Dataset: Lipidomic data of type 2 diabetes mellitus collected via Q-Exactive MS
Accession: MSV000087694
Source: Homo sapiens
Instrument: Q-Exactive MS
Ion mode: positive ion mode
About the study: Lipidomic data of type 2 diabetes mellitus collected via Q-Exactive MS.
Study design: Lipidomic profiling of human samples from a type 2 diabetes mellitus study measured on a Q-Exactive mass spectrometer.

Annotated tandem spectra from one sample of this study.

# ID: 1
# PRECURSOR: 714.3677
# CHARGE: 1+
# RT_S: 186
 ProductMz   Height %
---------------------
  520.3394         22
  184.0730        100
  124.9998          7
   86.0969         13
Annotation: Not annotated.

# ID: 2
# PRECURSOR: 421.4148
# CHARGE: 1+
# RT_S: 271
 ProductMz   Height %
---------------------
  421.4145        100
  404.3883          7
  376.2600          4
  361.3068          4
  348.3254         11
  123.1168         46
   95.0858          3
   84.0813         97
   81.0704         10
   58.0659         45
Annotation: Composition C27H53N2O+; not identified further.
Peak assignments: m/z 58.0659 C3H8N+ | m/z 81.0704 C6H9+ | m/z 84.0813 C5H10N+ | m/z 123.1168 C9H15+ | m/z 404.3883 C27H50NO+ (NH3 lost) | m/z 421.4145 precursor

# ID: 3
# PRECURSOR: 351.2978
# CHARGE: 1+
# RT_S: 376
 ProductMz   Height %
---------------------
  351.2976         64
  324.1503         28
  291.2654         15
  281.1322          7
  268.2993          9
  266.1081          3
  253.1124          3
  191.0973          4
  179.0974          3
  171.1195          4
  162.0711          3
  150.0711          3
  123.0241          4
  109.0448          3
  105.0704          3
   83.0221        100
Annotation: Not annotated.

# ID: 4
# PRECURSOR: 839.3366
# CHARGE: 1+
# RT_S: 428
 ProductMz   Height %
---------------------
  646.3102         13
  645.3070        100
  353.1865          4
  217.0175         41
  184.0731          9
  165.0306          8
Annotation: No confident match or formula.

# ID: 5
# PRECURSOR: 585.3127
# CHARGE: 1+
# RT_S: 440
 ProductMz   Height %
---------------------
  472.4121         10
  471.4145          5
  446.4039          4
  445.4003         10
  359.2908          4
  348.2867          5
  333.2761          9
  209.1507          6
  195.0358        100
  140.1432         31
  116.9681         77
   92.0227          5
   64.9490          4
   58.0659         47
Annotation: No annotation.

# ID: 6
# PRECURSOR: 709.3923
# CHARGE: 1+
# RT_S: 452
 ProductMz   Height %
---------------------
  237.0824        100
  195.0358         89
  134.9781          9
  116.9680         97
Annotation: Not annotated.
